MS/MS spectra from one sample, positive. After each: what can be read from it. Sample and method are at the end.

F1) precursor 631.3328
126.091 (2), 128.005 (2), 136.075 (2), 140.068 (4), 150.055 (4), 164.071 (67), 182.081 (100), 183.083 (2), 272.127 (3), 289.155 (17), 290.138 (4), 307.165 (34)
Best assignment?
Not annotated. tR 188 s.

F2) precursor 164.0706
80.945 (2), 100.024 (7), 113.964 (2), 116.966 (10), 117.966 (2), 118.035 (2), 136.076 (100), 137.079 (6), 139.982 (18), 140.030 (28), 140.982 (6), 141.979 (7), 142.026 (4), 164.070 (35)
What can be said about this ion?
Ion formula C9H10NO2+; adduct and structure open. Another ion of the same compound would help confirm this. (p = 0.96). tR 199 s.
Assigned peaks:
  136.076 = C8H10NO+
  164.070 = C9H10NO2+ (precursor)

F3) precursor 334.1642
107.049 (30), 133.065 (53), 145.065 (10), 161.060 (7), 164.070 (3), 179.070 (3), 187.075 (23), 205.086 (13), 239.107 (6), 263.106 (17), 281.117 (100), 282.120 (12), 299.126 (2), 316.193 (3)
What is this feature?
Likely formula C18H20O5 ([M+NH4]+, ion C18H24NO5+). (p = 0.99). tR 195 s.
Assigned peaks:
  107.049 = C7H7O+
  133.065 = C9H9O+
  145.065 = C10H9O+
  161.060 = C10H9O2+
  187.075 = C12H11O2+
  205.086 = C12H13O3+
  239.107 = C16H15O2+
  263.106 = C18H15O2+
  281.117 = C18H17O3+

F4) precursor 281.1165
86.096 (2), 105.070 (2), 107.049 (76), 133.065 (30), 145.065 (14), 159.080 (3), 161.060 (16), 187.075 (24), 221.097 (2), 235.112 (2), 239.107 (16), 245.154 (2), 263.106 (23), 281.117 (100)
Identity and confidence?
Ion formula C18H17O3+; adduct and structure open. (p = 1.00). tR 196 s.
Assigned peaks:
  107.049 = C7H7O+
  133.065 = C9H9O+
  145.065 = C10H9O+
  159.080 = C11H11O+
  161.060 = C10H9O2+
  187.075 = C12H11O2+
  239.107 = C16H15O2+
  263.106 = C18H15O2+
  281.117 = C18H17O3+ (precursor)

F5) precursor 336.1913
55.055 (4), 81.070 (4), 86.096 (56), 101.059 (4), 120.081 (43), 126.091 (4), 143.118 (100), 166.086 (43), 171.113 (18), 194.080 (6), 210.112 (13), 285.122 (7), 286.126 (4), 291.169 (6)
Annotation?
Likely formula C17H25N3O4 ([M+H]+, ion C17H26N3O4+). (p = 0.97). tR 180 s.
Assigned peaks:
  55.055 = C4H7+
  81.070 = C6H9+
  86.096 = C5H12N+
  101.059 = C5H9O2+
  120.081 = C8H10N+
  143.118 = C7H15N2O+
  166.086 = C9H12NO2+
  171.113 = C8H15N2O2+
  194.080 = C10H12NO3+
  210.112 = C11H16NO3+
  291.169 = C16H23N2O3+
Candidates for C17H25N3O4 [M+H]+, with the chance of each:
  Gly-Leu-Phe, CC(C)CC(NC(=O)CN)C(=O)NC(Cc1ccccc1)C(=O)O (20%)
  Leu-Gly-Phe, CC(C)CC(N)C(=O)NCC(=O)NC(Cc1ccccc1)C(=O)O (5%)
  Val-Ala-Phe, CC(NC(=O)C(N)C(C)C)C(=O)NC(Cc1ccccc1)C(=O)O (4%)
  none of these (71%)

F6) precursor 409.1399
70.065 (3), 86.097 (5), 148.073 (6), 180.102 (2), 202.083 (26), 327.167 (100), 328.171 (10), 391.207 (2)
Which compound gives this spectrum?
No confident match or formula. tR 198 s.

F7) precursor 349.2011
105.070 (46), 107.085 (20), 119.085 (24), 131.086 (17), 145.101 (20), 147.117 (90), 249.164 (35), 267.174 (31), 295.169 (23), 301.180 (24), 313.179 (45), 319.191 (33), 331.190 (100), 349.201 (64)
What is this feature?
Ion formula C20H29O5+; adduct and structure open. (p = 1.00). tR 183 s.
Assigned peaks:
  105.070 = C8H9+
  107.085 = C8H11+
  119.085 = C9H11+
  131.086 = C10H11+
  145.101 = C11H13+
  147.117 = C11H15+
  249.164 = C19H21+
  267.174 = C19H23O+
  295.169 = C20H23O2+
  301.180 = C19H25O3+
  313.179 = C20H25O3+
  319.191 = C19H27O4+
  331.190 = C20H27O4+
  349.201 = C20H29O5+ (precursor)

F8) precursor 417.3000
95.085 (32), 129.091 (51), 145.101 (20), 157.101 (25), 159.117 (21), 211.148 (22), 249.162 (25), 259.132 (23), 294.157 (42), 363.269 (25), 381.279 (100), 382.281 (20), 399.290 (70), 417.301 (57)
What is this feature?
Ion formula C26H41O4+; adduct and structure open. Likely class: Steroids and steroid derivatives. (p = 1.00). tR 194 s.
Assigned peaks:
  95.085 = C7H11+
  129.091 = C7H13O2+
  145.101 = C11H13+
  157.101 = C12H13+
  159.117 = C12H15+
  211.148 = C16H19+
  259.132 = C16H19O3+
  363.269 = C26H35O+
  381.279 = C26H37O2+
  399.290 = C26H39O3+
  417.301 = C26H41O4+ (precursor)

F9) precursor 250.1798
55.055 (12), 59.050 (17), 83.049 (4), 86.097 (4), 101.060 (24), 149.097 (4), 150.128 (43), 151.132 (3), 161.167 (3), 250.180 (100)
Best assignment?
Ion formula C15H24NO2+; adduct and structure open. (p = 1.00). tR 170 s.
Assigned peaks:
  55.055 = C4H7+
  59.050 = C3H7O+
  83.049 = C5H7O+
  86.097 = C5H12N+
  101.060 = C5H9O2+
  149.097 = C10H13O+
  150.128 = C10H16N+
  250.180 = C15H24NO2+ (precursor)

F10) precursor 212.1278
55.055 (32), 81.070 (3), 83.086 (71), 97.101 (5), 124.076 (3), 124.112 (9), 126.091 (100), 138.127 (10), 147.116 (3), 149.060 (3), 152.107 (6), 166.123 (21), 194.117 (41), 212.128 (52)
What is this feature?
Ion formula C11H18NO3+; adduct and structure open. (p = 1.00). tR 198 s.
Assigned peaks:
  55.055 = C4H7+
  83.086 = C6H11+
  97.101 = C7H13+
  124.112 = C8H14N+
  126.091 = C7H12NO+
  138.127 = C9H16N+
  152.107 = C9H14NO+
  166.123 = C10H16NO+
  194.117 = C11H16NO2+
  212.128 = C11H18NO3+ (precursor)

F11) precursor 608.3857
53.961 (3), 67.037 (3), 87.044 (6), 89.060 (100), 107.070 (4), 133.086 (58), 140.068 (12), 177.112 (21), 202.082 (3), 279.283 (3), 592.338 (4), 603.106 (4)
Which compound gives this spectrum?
Best structure, with high confidence: HO-PEG13-OH, OCCOCCOCCOCCOCCOCCOCCOCCOCCOCCOCCOCCOCCO (C26H54O14, [M+NH4]+). Likely class: Organooxygen compounds. (p = 0.95). tR 183 s.
Assigned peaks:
  87.044 = C4H7O2+
  89.060 = C4H9O2+
  133.086 = C6H13O3+
  177.112 = C8H17O4+
Candidates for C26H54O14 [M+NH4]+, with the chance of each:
  HO-PEG13-OH, OCCOCCOCCOCCOCCOCCOCCOCCOCCOCCOCCOCCOCCO (95%)
  none of these (5%)

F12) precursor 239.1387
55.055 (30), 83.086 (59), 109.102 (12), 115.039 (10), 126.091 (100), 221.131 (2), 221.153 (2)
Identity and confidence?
Best ion formula, uncertain: C12H19N2O3+. (p = 0.82). tR 190 s.
Assigned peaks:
  55.055 = C4H7+
  83.086 = C6H11+
  109.102 = C8H13+
  115.039 = C5H7O3+
  126.091 = C7H12NO+

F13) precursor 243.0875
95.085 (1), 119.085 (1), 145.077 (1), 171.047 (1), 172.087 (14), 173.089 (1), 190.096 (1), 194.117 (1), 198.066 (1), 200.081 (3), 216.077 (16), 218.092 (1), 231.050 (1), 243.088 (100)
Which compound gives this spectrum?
Neutral formula C12H10N4O2 ([M+H]+); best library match lumichrome, SMILES Cc1cc2nc3nc(O)nc(O)c3nc2cc1C. Compound class: Pteridines and derivatives. tR 193 s.
Assigned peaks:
  172.087 = C10H10N3+
  198.066 = C11H8N3O+
  200.081 = C11H10N3O+
  216.077 = C11H10N3O2+
  243.088 = C12H11N4O2+ (precursor)

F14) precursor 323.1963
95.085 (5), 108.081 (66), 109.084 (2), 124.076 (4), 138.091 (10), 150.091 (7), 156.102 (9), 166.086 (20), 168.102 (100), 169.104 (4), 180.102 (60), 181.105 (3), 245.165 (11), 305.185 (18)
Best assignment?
Best ion formula, uncertain: C17H27N2O4+. (p = 0.64). tR 202 s.
Assigned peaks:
  95.085 = C7H11+
  108.081 = C7H10N+
  138.091 = C8H12NO+
  150.091 = C9H12NO+
  156.102 = C8H14NO2+
  166.086 = C9H12NO2+
  168.102 = C9H14NO2+
  180.102 = C10H14NO2+
  245.165 = C15H21N2O+
  305.185 = C17H25N2O3+

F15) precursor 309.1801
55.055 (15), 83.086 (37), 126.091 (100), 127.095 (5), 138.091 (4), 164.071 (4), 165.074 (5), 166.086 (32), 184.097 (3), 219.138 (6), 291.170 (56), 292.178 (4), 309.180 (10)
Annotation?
Best formula C16H24N2O4 as [M+H]+; not identified further. tR 186 s.
Assigned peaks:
  55.055 = C4H7+
  83.086 = C6H11+
  126.091 = C7H12NO+
  164.071 = C9H10NO2+
  166.086 = C9H12NO2+
  219.138 = C14H19O2+
  291.170 = C16H23N2O3+
  309.180 = C16H25N2O4+ (precursor)

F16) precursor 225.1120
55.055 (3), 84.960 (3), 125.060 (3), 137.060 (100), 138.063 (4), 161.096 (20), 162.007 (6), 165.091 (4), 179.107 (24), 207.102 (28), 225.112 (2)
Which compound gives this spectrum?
Likely formula C12H16O4 ([M+H]+, ion C12H17O4+). (p = 0.97). tR 199 s.
Assigned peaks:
  137.060 = C8H9O2+
  161.096 = C11H13O+
  165.091 = C10H13O2+
  179.107 = C11H15O2+
  207.102 = C12H15O3+
  225.112 = C12H17O4+ (precursor)

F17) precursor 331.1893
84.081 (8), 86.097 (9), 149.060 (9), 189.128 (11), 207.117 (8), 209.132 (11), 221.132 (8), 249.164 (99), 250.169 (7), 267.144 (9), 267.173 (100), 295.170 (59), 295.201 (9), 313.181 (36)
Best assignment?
Ion formula C20H27O4+; adduct and structure open. (p = 0.99). tR 174 s.
Assigned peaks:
  149.060 = C9H9O2+
  189.128 = C13H17O+
  209.132 = C16H17+
  221.132 = C17H17+
  249.164 = C19H21+
  267.173 = C19H23O+
  295.170 = C20H23O2+

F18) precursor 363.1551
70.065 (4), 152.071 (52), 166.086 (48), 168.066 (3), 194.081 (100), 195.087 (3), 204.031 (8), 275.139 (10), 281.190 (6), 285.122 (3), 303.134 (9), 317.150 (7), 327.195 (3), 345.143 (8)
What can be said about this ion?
Best ion formula, uncertain: C18H23N2O6+. (p = 0.50). tR 175 s.
Assigned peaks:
  152.071 = C8H10NO2+
  166.086 = C9H12NO2+
  194.081 = C10H12NO3+
  275.139 = C15H19N2O3+
  303.134 = C16H19N2O4+
  317.150 = C17H21N2O4+
  345.143 = C18H21N2O5+

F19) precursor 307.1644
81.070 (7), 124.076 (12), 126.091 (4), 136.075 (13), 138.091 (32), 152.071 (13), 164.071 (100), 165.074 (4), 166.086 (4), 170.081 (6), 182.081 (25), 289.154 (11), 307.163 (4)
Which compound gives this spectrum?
Ion formula C16H23N2O4+; adduct and structure open. (p = 0.99). tR 180 s.
Assigned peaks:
  81.070 = C6H9+
  124.076 = C7H10NO+
  126.091 = C7H12NO+
  136.075 = C8H10NO+
  138.091 = C8H12NO+
  152.071 = C8H10NO2+
  164.071 = C9H10NO2+
  170.081 = C8H12NO3+
  182.081 = C9H12NO3+
  289.154 = C16H21N2O3+
  307.163 = C16H23N2O4+ (precursor)

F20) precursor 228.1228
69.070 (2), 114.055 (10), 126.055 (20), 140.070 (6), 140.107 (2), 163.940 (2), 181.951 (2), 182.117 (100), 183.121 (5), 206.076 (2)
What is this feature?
Likely formula C11H17NO4 ([M+H]+, ion C11H18NO4+). Likely class: Carboxylic acids and derivatives. (p = 0.99). tR 189 s.
Assigned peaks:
  114.055 = C5H8NO2+
  126.055 = C6H8NO2+
  140.070 = C7H10NO2+
  182.117 = C10H16NO2+
Candidates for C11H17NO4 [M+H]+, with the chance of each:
  2-(2,6-dioxopiperidin-1-yl)-4-methylpentanoic acid, CC(C)CC(C(=O)O)N1C(=O)CCCC1=O (15%)
  2-(2,6-dioxopiperidin-1-yl)-3-methylpentanoic acid, CCC(C)C(C(=O)O)N1C(=O)CCCC1=O (14%)
  2-(2,6-dioxopiperidin-1-yl)hexanoic acid, CCCCC(C(=O)O)N1C(=O)CCCC1=O (8%)
  none of these (63%)

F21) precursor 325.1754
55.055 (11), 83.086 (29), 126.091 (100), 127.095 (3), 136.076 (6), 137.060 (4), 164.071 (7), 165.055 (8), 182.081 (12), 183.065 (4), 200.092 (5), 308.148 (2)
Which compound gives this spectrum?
Best ion formula, uncertain: C16H25N2O5+. (p = 0.58). tR 172 s.
Assigned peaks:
  55.055 = C4H7+
  83.086 = C6H11+
  126.091 = C7H12NO+
  136.076 = C8H10NO+
  164.071 = C9H10NO2+
  165.055 = C9H9O3+
  182.081 = C9H12NO3+
  200.092 = C9H14NO4+

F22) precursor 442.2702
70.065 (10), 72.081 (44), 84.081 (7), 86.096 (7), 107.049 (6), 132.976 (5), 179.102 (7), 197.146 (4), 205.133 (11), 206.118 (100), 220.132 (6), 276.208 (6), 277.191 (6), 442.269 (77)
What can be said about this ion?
Likely formula C25H35N3O4 ([M+H]+, ion C25H36N3O4+). Likely class: Phenols. (p = 0.94). tR 169 s.
Assigned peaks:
  70.065 = C4H8N+
  72.081 = C4H10N+
  84.081 = C5H10N+
  86.096 = C5H12N+
  107.049 = C7H7O+
  179.102 = C6H15N2O4+
  205.133 = C12H17N2O+
  206.118 = C12H16NO2+
  220.132 = C13H18NO2+
  276.208 = C16H26N3O+
  277.191 = C16H25N2O2+
  442.269 = C25H36N3O4+ (precursor)
Candidates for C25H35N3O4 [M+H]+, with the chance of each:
  NCCCCN(CCCNC(=O)CCc1ccc(O)cc1)C(=O)CCc1ccc(O)cc1 (in silico) (17%)
  O=C(CCc1ccc(O)cc1)NCCCCNCCCNC(=O)CCc1ccc(O)cc1 (in silico) (3%)
  none of these (80%)

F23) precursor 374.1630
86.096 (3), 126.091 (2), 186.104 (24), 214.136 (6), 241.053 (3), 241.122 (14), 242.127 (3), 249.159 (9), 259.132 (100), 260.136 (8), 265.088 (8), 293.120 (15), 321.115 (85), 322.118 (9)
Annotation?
Likely formula C17H24O6S ([M+NH4]+, ion C17H28NO6S+). (p = 0.95). tR 195 s.
Assigned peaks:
  186.104 = C13H14O+•
  241.122 = C16H17O2+
  259.132 = C16H19O3+
  265.088 = C14H17O3S+
  293.120 = C16H21O3S+
  321.115 = C17H21O4S+

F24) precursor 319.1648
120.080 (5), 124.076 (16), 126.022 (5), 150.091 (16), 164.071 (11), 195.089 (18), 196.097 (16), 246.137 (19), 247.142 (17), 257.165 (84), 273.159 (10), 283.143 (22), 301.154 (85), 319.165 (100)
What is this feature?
Best ion formula, uncertain: C17H23N2O4+. (p = 0.53). tR 184 s.
Assigned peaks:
  120.080 = C8H10N+
  124.076 = C7H10NO+
  150.091 = C9H12NO+
  164.071 = C9H10NO2+
  195.089 = C10H13NO3+•
  196.097 = C10H14NO3+
  246.137 = C14H18N2O2+•
  257.165 = C16H21N2O+
  273.159 = C16H21N2O2+
  283.143 = C17H19N2O2+
  301.154 = C17H21N2O3+
  319.165 = C17H23N2O4+ (precursor)
Candidates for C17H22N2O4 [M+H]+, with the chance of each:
  CCc1c(Cc2[nH]c(C(=O)O)c(C)c2CC)[nH]c(C(=O)O)c1C (15%)
  Cc1[nH]c(C(=O)O)c(C)c1CCCc1c(C)[nH]c(C(=O)O)c1C (4%)
  none of these (81%)

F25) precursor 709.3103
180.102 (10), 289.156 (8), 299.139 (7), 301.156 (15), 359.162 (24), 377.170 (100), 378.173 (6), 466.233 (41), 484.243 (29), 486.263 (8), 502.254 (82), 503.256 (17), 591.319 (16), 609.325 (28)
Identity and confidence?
Unassigned. tR 191 s.

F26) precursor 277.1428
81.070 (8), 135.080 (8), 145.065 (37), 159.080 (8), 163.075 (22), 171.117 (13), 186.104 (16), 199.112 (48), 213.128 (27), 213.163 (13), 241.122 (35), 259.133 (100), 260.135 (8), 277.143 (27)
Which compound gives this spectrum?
Ion formula C16H21O4+; adduct and structure open. (p = 1.00). tR 198 s.
Assigned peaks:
  81.070 = C6H9+
  135.080 = C9H11O+
  145.065 = C10H9O+
  159.080 = C11H11O+
  163.075 = C10H11O2+
  171.117 = C13H15+
  186.104 = C13H14O+•
  199.112 = C14H15O+
  213.128 = C15H17O+
  241.122 = C16H17O2+
  259.133 = C16H19O3+
  277.143 = C16H21O4+ (precursor)

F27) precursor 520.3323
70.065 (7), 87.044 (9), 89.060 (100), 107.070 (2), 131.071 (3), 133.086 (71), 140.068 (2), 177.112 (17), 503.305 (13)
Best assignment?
Ion formula C22H50NO12+; adduct and structure open. Likely class: Organooxygen compounds. (p = 0.98). tR 172 s.
Assigned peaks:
  87.044 = C4H7O2+
  89.060 = C4H9O2+
  133.086 = C6H13O3+
  177.112 = C8H17O4+
  503.305 = C22H47O12+

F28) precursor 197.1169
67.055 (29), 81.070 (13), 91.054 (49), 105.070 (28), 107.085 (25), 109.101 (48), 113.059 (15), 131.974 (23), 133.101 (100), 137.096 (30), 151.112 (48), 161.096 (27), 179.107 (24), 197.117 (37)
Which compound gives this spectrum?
Ion formula C11H17O3+; adduct and structure open. (p = 1.00). tR 175 s.
Assigned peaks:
  67.055 = C5H7+
  81.070 = C6H9+
  91.054 = C7H7+
  105.070 = C8H9+
  107.085 = C8H11+
  109.101 = C8H13+
  113.059 = C6H9O2+
  133.101 = C10H13+
  137.096 = C9H13O+
  151.112 = C10H15O+
  161.096 = C11H13O+
  179.107 = C11H15O2+
  197.117 = C11H17O3+ (precursor)
Candidates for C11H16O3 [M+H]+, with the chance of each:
  Loliolide, CC1(C)CC(O)CC2(C)OC(=O)C=C12 (26%)
  1-oxacyclododec-9-ene-2,12-dione, O=C1CC=CCCCCCCC(=O)O1 (4%)
  none of these (70%)

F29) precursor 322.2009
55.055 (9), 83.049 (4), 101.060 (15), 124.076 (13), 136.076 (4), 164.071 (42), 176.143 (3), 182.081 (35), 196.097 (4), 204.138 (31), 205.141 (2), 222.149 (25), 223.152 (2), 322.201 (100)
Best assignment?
Ion formula C18H28NO4+; adduct and structure open. (p = 0.98). tR 168 s.
Assigned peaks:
  55.055 = C4H7+
  83.049 = C5H7O+
  101.060 = C5H9O2+
  124.076 = C7H10NO+
  136.076 = C8H10NO+
  164.071 = C9H10NO2+
  176.143 = C12H18N+
  182.081 = C9H12NO3+
  196.097 = C10H14NO3+
  204.138 = C13H18NO+
  222.149 = C13H20NO2+
  322.201 = C18H28NO4+ (precursor)

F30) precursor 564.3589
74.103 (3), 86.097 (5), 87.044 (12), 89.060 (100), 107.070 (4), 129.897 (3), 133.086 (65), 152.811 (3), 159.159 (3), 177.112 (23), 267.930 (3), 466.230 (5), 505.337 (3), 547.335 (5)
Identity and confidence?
Best structure, with high confidence: dodecaethylene glycol, OCCOCCOCCOCCOCCOCCOCCOCCOCCOCCOCCOCCO (C24H50O13, [M+NH4]+). Likely class: Organooxygen compounds. (p = 0.95). tR 178 s.
Assigned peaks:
  87.044 = C4H7O2+
  89.060 = C4H9O2+
  133.086 = C6H13O3+
  177.112 = C8H17O4+
Candidates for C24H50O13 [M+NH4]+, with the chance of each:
  dodecaethylene glycol, OCCOCCOCCOCCOCCOCCOCCOCCOCCOCCOCCOCCO (95%)
  none of these (5%)

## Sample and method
Sample origin: Rattus norvegicus
Instrument: maXis
Method: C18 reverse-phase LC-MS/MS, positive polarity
Material: feces
Data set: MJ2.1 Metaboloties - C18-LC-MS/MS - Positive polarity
